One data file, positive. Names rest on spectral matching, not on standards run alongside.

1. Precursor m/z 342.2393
229.155	100	C11H21N2O3+
70.065	60	C4H8N+
342.239	29	C17H32N3O4+ precursor
86.096	15	C5H12N+
211.144	14	C11H19N2O2+
183.149	11	C10H19N2O+
98.060	2	C5H8NO+
Result: Putatively diprotin A (C17H31N3O4, [M+H]+): CCC(C)C(N)C(=O)N1CCCC1C(=O)NC(C(=O)O)C(C)CC Regioisomers cannot be ruled out by MS2. Eluted at 5.2 min.

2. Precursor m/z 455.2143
215.139	100	C10H19N2O3+
216.142	88
70.065	60	C4H8N+
71.068	13
84.044	12	C4H6NO+
339.138	5
169.133	5	C9H17N2O+
85.048	3
170.137	3
410.211	3
195.076	2
102.055	2
167.081	2
242.085	2
Result: Ion C20H31N4O8+, likely [M+H]+ of C20H30N4O8; structure open. Class: Polypeptides. (p = 0.96). Eluted at 5.2 min.
Possible structures (probability): CC(C)C(NC(=O)C1CCCN1C(=O)C(CCC(=O)O)NC(=O)C1CCC(=O)N1)C(=O)O as [M+H]+ (in silico) 0.14; CC(C)C(NC(=O)C1CCCN1C(=O)C(CCC(=O)O)NC(=O)C(N)CCC(=O)O)C(=O)O as [M+H-H2O]+ (in silico) 0.06; none of these 0.80

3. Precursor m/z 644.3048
644.304	100	C30H42N7O9+ precursor
284.139	18	C16H18N3O2+
256.145	18	C15H18N3O+
159.092	15	C10H11N2+
399.167	15	C20H23N4O5+
125.071	14	C6H9N2O+
527.225	10	C25H31N6O7+
244.093	4	C9H14N3O5+
170.060	4	C11H8NO+
130.065	4	C9H8N+
228.134	3	C10H18N3O3+
416.193	3	C20H26N5O5+
361.172	3	C14H25N4O7+
229.118	3	C10H17N2O4+
626.293	3	C30H40N7O8+
285.087	3	C15H13N2O4+
97.076	3	C5H9N2+
302.114	3	C15H16N3O4+
132.081	3	C9H10N+
627.277	2	C30H39N6O9+
246.145	2	C10H20N3O4+
133.061	2	C4H9N2O3+
84.044	2	C4H6NO+
183.113	2	C9H15N2O2+
211.123	2	C14H15N2+
499.231	2	C24H31N6O6+
547.252	2	C25H35N6O8+
430.172	2	C20H24N5O6+
344.146	2
101.071	1	C4H9N2O+
528.209	1	C25H30N5O8+
413.146	1	C20H21N4O6+
187.087	1	C11H11N2O+
545.236	1	C25H33N6O8+
530.225	1	C25H32N5O8+
327.182	1	C18H23N4O2+
Result: Ion C30H42N7O9+, likely [M+H]+ of C30H41N7O9; structure open. Class: Polypeptides. (p = 1.00). Eluted at 5.3 min.
Possible structures for C30H41N7O9 [M+H]+ (probability): CC(C)C(NC(=O)C(CCC(N)=O)NC(=O)C(CC(=O)O)NC(=O)C(Cc1c[nH]c2ccccc12)NC(=O)C1CCCN1)C(=O)O (in silico) 0.20; none of these 0.80

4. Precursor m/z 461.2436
229.155	100	C11H21N2O3+
70.065	28	C4H8N+
157.097	12	C7H13N2O2+
205.101	8
233.095	3
101.071	3
Result: Composition C20H37N4O6S+; not identified further. Class: Carboxylic acids and derivatives. (p = 1.00). Eluted at 5.3 min.

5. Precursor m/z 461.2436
229.155	100	C11H21N2O3+
230.158	98	C12H24NOS+
70.065	46	C4H8N+
157.097	15	C7H13N2O2+
71.069	10
205.101	8
158.101	7
206.104	5
101.071	4	C4H9N2O+
233.096	3
234.099	3
74.060	2
Result: Composition C20H37N4O6S+; not identified further. Class: Carboxylic acids and derivatives. (p = 1.00). Eluted at 5.3 min.

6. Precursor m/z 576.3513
211.144	100	C11H19N2O2+
110.071	92	C5H8N3+
251.150	88	C12H19N4O2+
183.149	77	C10H19N2O+
223.155	62	C11H19N4O+
327.211	56
252.154	56
212.147	52
326.207	45	C16H28N3O4+
462.290	44
331.206	42
224.159	40
184.153	39
178.134	36	C10H16N3+
116.071	32	C5H10NO2+
330.202	30	C15H28N3O5+
111.075	17
179.137	14
86.096	13	C5H12N+
461.287	11	C23H37N6O4+
458.215	10
138.066	7	C6H8N3O+
229.155	7	C11H21N2O3+
95.060	6	C5H7N2+
171.076	6	C7H11N2O3+
440.295	6
117.074	6
344.128	6
247.075	6	C17H11O2+
345.130	5	C15H17N6O4+
219.080	5	C16H11O+
248.078	4	C10H10N5O3+
166.061	4	C7H8N3O2+
430.220	4	C20H28N7O4+
313.195	4
325.232	4
Result: Ion C28H46N7O6+, likely [M+H]+ of C28H45N7O6; structure open. Class: Polypeptides. (p = 0.96). Eluted at 5.2 min.
Possible structures for C28H45N7O6 [M+H]+ (probability): CC(C)CC(NC(=O)C1CCCN1C(=O)C(CC(C)C)NC(=O)C(N)Cc1cnc[nH]1)C(=O)N1CCCC1C(=O)O 0.13; CCC(C)C(NC(=O)C1CCCN1C(=O)C(NC(=O)C(N)Cc1cnc[nH]1)C(C)CC)C(=O)N1CCCC1C(=O)O (in silico) 0.04; CCC(C)C(NC(=O)C(N)Cc1cnc[nH]1)C(=O)N1CCCC1C(=O)NC(CC(C)C)C(=O)N1CCCC1C(=O)O (in silico) 0.03; none of these 0.80

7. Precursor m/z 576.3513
576.351	100	C28H46N7O6+ precursor
251.150	40	C12H19N4O2+
211.144	39	C11H19N2O2+
326.207	35	C16H28N3O4+
110.071	33	C5H8N3+
183.149	33	C10H19N2O+
223.155	27	C11H19N4O+
330.202	24	C15H28N3O5+
178.134	17	C10H16N3+
461.287	15	C23H37N6O4+
116.071	9	C5H10NO2+
86.096	5	C5H12N+
344.128	4
457.212	4
219.080	3	C16H11O+
247.075	3	C17H11O2+
229.155	3	C11H21N2O3+
171.076	3	C7H11N2O3+
439.292	2	C22H39N4O5+
95.060	2	C5H7N2+
206.129	2	C11H16N3O+
138.066	2	C6H8N3O+
312.192	2
429.217	1
433.292	1
93.045	1
234.124	1
324.228	1
83.060	1
233.150	1
Result: Ion C28H46N7O6+, likely [M+H]+ of C28H45N7O6; structure open. Class: Polypeptides. (p = 0.99). Eluted at 5.2 min.

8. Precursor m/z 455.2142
215.139	100	C10H19N2O3+
70.065	33	C4H8N+
84.044	7	C4H6NO+
169.134	4
338.135	4
308.158	3
241.082	3
Result: Ion C20H31N4O8+, likely [M+H]+ of C20H30N4O8; structure open. (p = 0.95). Eluted at 5.2 min.
Possible structures for C20H30N4O8 [M+H]+ (probability): CC(C)C(NC(=O)C1CCCN1C(=O)C(CCC(=O)O)NC(=O)C1CCC(=O)N1)C(=O)O (in silico) 0.20; none of these 0.80

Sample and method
Species: Escherichia coli
Acquired on: Orbitrap Fusion Lumos
Preparation in this study: Culture extracted with methanol-water (4:1); reverse phase C18 LC-MS/MS, positive electrospray, Orbitrap Fusion Lumos.
Material: bacterial culture
Bile acid set: conjugated (TG)
Extract: methanol-water (4:1)
Treatment: taurocholic acid and glycocholic acid
Strain: BL21(DE3)
Genotype: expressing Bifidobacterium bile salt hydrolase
Method: C18 reverse phase, positive ESI, Orbitrap Fusion Lumos
Study: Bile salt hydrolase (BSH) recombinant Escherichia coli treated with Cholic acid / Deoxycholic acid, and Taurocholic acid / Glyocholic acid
